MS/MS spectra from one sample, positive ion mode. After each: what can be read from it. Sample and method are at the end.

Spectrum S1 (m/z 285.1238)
70.0655 17 C4H8N+
72.0819 10 C4H10N+
110.0721 12
114.0554 49 C5H8NO2+
115.0551 6 C9H7+
116.0707 16 C5H10NO2+
117.0721 3
120.0808 7 C8H10N+
123.0843 3
130.0649 57 C9H8N+
131.0804 4
132.0829 5 C9H10N+
137.0601 3
137.0964 3
142.0665 14 C10H8N+
143.0692 4
144.0807 35 C10H10N+
144.1027 18
145.0980 4
149.0099 3
156.0774 3
159.0885 5
160.0721 4
170.0606 100 C11H8NO+
171.0630 14
172.0755 16
197.1056 3
209.1188 3
257.1254 3
285.1232 5 C16H17N2O3+ precursor
Result: Composition C16H17N2O3+; not identified further. Class: Carboxylic acids and derivatives. tR 3.3 min.
Chance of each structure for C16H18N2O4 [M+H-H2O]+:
- O=C(O)C1CCCN1C(=O)C(O)Cc1c[nH]c2ccccc12 (in silico) 0.13
- something else 0.87

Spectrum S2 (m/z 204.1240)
69.0707 10 C5H9+
72.0812 4 C4H10N+
86.0971 100 C5H12N+
87.0996 5
112.1127 5 C7H14N+
158.1183 21 C8H16NO2+
Result: Composition C9H18NO4+; not identified further. Class: Carboxylic acids and derivatives. tR 3.3 min.

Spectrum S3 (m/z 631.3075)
70.0660 15 C4H8N+
120.0823 34 C8H10N+
121.0854 3
126.0557 6 C6H8NO2+
175.1109 3
185.0923 9
185.1663 5 C10H21N2O+
187.1090 6 C8H15N2O3+
195.1146 4
213.0878 40 C9H13N2O4+
214.0923 6
215.1024 5
217.1349 71 C13H17N2O+
218.1375 10
245.1291 49
246.1328 8
284.1599 6
310.1411 17 C14H20N3O5+
311.1454 4
312.1570 13 C14H22N3O5+
313.1624 3
342.1867 3
381.2146 7
387.1877 41
388.1926 9
409.2102 9
457.2103 9
458.2119 4
484.2409 100
485.2442 28
486.2474 4
528.2816 8
556.2770 15 C28H38N5O7+
557.2798 5
586.2662 9
631.3080 41 C30H43N6O9+ precursor
Result: Ion C30H43N6O9+, likely [M+H]+ of C30H42N6O9; structure open. Class: Polypeptides. tR 3.4 min.
Chance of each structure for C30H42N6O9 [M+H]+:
- CC(C)C(NC(=O)C(CC(=O)O)NC(=O)C1CCCN1C(=O)C1CCCN1C(=O)C(N)Cc1ccccc1)C(=O)NCC(=O)O (in silico) 0.23
- something else 0.77

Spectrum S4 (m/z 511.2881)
70.0660 12 C4H8N+
86.0980 15 C5H12N+
116.0722 22 C5H10NO2+
141.1028 57 C7H13N2O+
169.0985 100 C8H13N2O2+
170.0995 10
171.0798 16 C10H9N3+•
183.1169 8 C14H15+
183.1501 41 C10H19N2O+
195.0784 15 C9H11N2O3+
196.0626 38
211.1444 38
212.1031 8
212.1456 9
213.0877 26 C9H13N2O4+
228.1351 11 C10H18N3O3+
230.1143 26 C9H16N3O4+
231.0995 12
238.1214 8 C11H16N3O3+
263.1402 10 C14H19N2O3+
264.1695 28 C9H22N5O4+
265.1725 8
266.1152 8 C12H16N3O4+
267.1199 10
282.1810 30
283.1458 12
297.1956 8 C14H25N4O3+
325.1884 39 C15H25N4O4+
326.1758 17
351.2066 24 C17H27N4O4+
379.1976 13 C13H27N6O7+
396.2236 49
397.2267 19
440.2500 10
494.2635 12 C23H36N5O7+
511.2875 23 C23H39N6O7+ precursor
Result: Ion C23H39N6O7+, likely [M+H]+ of C23H38N6O7; structure open. tR 2.9 min.
Chance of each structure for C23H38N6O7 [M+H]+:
- CC(C)CC(NC(=O)C1CCCN1C(=O)C(C)N)C(=O)NC(CC(N)=O)C(=O)N1CCCC1C(=O)O (in silico) 0.17
- something else 0.83

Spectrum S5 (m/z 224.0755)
91.0550 32 C7H7+
93.0688 6
103.0555 35 C8H7+
110.0716 6
111.0447 4
118.0652 9 C8H8N+
119.0735 8
120.0824 50 C8H10N+
128.0625 9
131.0737 4
132.0820 7 C9H10N+
135.0272 100 C8H7S+
136.0313 10
137.0238 7
144.0817 7 C10H10N+
161.0447 6
Result: Ion C11H14NO2S+, likely [M+H]+ of C11H13NO2S; structure open. Class: Carboxylic acids and derivatives. tR 3.1 min.
Chance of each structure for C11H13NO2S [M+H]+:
- 2-benzyl-1,3-thiazolidine-4-carboxylic acid, O=C(O)C1CSC(Cc2ccccc2)N1 0.48
- O=C(O)C(CS)N=CCc1ccccc1 (in silico) 0.04
- something else 0.48

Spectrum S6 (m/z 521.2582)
70.0657 17 C4H8N+
86.0968 12 C5H12N+
98.0602 3
126.0550 5 C6H8NO2+
136.0759 55 C8H10NO+
137.0793 5
148.0611 7 C5H10NO4+
183.1492 100 C10H19N2O+
184.1524 13
195.1127 4
211.1442 49 C11H19N2O2+
212.1471 7
213.1234 11 C10H17N2O3+
233.1284 43
234.1312 8
261.1259 37 C14H17N2O3+
262.1279 6
310.1758 13
358.1961 54 C23H24N3O+
359.1996 9
374.2056 8
407.2271 8
521.2586 29 C25H37N4O8+ precursor
Result: Ion C25H37N4O8+, likely [M+H]+ of C25H36N4O8; structure open. Class: Polypeptides. tR 3.2 min.
Chance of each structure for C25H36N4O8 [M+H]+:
- CC(C)CC(NC(=O)C1CCCN1C(=O)C(N)Cc1ccc(O)cc1)C(=O)NC(CCC(=O)O)C(=O)O (in silico) 0.11
- CCC(C)C(NC(=O)C1CCCN1C(=O)C(N)Cc1ccc(O)cc1)C(=O)NC(CCC(=O)O)C(=O)O (in silico) 0.08
- something else 0.81

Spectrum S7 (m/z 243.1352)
84.0454 100 C4H6NO+
85.0498 3
86.0974 64 C5H12N+
132.1026 17 C6H14NO2+
152.1086 4
197.1296 9 C10H17N2O2+
Result: Composition C11H19N2O4+; not identified further. Class: Carboxylic acids and derivatives. tR 3.0 min.

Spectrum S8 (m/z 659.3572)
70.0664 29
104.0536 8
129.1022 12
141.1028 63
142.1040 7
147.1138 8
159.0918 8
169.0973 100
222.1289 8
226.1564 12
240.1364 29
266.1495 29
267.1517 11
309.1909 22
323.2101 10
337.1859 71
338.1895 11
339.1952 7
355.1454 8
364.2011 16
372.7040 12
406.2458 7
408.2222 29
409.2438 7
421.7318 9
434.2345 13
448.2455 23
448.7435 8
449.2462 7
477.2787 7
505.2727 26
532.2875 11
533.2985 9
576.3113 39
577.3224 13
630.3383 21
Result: Not annotated. tR 3.3 min.

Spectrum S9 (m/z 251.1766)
69.0722 3
86.0976 34 C5H12N+
91.0555 3
93.0709 3
103.0552 4
105.0711 10 C8H9+
120.0829 3
121.0657 100 C8H9O+
122.0690 7
138.0942 4
186.0936 5
Result: Ion C14H23N2O2+, likely [M+H]+ of C14H22N2O2; structure open. tR 3.2 min.

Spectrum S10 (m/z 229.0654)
82.0670 4
108.0454 22 C6H6NO+
112.0219 3
123.0825 4
125.0717 9 C6H9N2O+
131.0193 3
140.0531 5 C7H10NS+
143.0736 5
158.0280 57 C6H8NO2S+
158.0974 7
159.0338 5
183.0610 3
184.0426 4
186.0599 6 C8H12NO2S+
212.0388 100 C9H10NO3S+
213.0433 7
214.0370 4
229.0652 9 C9H13N2O3S+ precursor
Result: Ion C9H13N2O3S+, likely [M+H]+ of C9H12N2O3S; structure open. tR 2.1 min.

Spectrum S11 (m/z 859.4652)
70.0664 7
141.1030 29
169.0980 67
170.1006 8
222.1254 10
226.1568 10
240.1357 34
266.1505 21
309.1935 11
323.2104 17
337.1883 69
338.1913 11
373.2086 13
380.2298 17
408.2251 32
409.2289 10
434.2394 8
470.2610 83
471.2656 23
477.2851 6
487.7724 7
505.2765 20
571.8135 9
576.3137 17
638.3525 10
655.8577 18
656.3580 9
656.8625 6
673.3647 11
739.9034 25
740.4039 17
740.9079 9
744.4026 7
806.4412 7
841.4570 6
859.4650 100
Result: Unassigned. tR 3.4 min.

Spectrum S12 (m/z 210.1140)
77.0392 5 C6H5+
91.0551 11 C7H7+
93.0705 17 C7H9+
103.0559 31 C8H7+
104.0584 6
121.0662 100 C8H9O+
122.0697 5
Result: Composition C11H16NO3+; not identified further. tR 2.0 min.

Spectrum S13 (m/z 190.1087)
72.0822 100 C4H10N+
98.0965 5 C6H12N+
105.0707 12
107.0498 4 C7H7O+
111.0810 3
118.0673 5
144.1031 21 C7H14NO2+
Result: Composition C8H16NO4+; not identified further. Class: Carboxylic acids and derivatives. tR 1.8 min.

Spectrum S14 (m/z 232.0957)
93.0696 7 C7H9+
97.0645 4 C6H9O+
108.0481 6
109.0482 10
109.1042 5
117.0715 8 C9H9+
118.0652 10 C8H8N+
129.0738 5
130.0661 24 C9H8N+
143.0742 63 C10H9N+•
144.0779 18
146.0603 12 C9H8NO+
146.0929 5
154.0657 17 C11H8N+
156.0818 10 C11H10N+
157.0889 15 C11H11N+•
158.0279 7
158.0971 100 C11H12N+
159.0331 14
159.0998 16
160.0238 12
168.0814 41
169.0877 4 C9H13O3+
212.0348 10
213.0411 21
214.0368 11
214.0885 12
Result: Ion C11H15NNaO3+, likely [M+Na]+ of C11H15NO3; structure open. Another ion of the same compound would help confirm this. tR 2.0 min.

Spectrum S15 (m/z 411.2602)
70.0659 17 C4H8N+
72.0817 4
116.0714 20 C5H10NO2+
126.0566 4
129.1027 6 C6H13N2O+
136.0757 19
169.1343 100 C9H17N2O+
170.1385 12
197.1293 88 C10H17N2O2+
198.1307 9
209.0926 3
215.1409 8 C10H19N2O3+
226.1564 5 C11H20N3O2+
251.1033 8 C12H15N2O4+
296.1976 9 C15H26N3O3+
312.1918 7
Result: Ion C20H35N4O5+, likely [M+H]+ of C20H34N4O5; structure open. Class: Polypeptides. tR 3.3 min.
Chance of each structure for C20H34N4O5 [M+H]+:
- CC(C)C(N)C(=O)N1CCCC1C(=O)NC(C(=O)N1CCCC1C(=O)O)C(C)C (in silico) 0.21
- Pro-Val-Val-Pro, CC(C)C(NC(=O)C1CCCN1)C(=O)NC(C(=O)N1CCCC1C(=O)O)C(C)C 0.04
- something else 0.75

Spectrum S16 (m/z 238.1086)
103.0551 15 C8H7+
120.0817 100 C8H10N+ phenylalanine immonium
121.0842 10
Result: C12H15NO4, seen as [M+H]+. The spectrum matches N-lactoyl-phenylalanine, CC(O)C(=O)NC(Cc1ccccc1)C(=O)O (MSI level 2). Belongs to Organic acids and derivatives > Carboxylic acids and derivatives. tR 3.4 min.

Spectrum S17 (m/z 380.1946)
110.0723 50 C5H8N3+
111.0779 7
166.0648 22 C9H10O3+•
176.0830 61 C9H10N3O+
204.0798 6
221.1056 100 C10H13N4O2+
222.1063 15
249.0985 58 C11H13N4O3+
250.1068 7
264.0372 5
267.1099 6 C11H15N4O4+
269.1646 10
Result: Composition C17H26N5O5+; not identified further. Class: Polypeptides. tR 2.2 min.

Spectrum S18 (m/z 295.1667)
91.0552 20 C7H7+
119.0502 22 C8H7O+
136.0767 100 C8H10NO+
137.0800 7
Result: [M+H]+ of C15H22N2O4: H-Tyr-Leu-OH, CC(C)CC(NC(=O)C(N)Cc1ccc(O)cc1)C(=O)O, or an isomer much like it. Class: Carboxylic acids and derivatives. tR 2.3 min.
Chance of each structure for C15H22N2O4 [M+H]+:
- H-Tyr-Leu-OH, CC(C)CC(NC(=O)C(N)Cc1ccc(O)cc1)C(=O)O 0.41
- H-Tyr-Ile-OH, CCC(C)C(NC(=O)C(N)Cc1ccc(O)cc1)C(=O)O 0.09
- something else 0.50

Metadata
Organism listed for the study: Homo sapiens
Mass spectrometer: maXis
Extract: ethanol
Method: C18 RP-UHPLC, positive polarity, Bruker maXis Impact
Material: pork.salami
Project: CIAO C18-LC-MS/MS Positive Polarity
Keywords: fecal, plasma, food
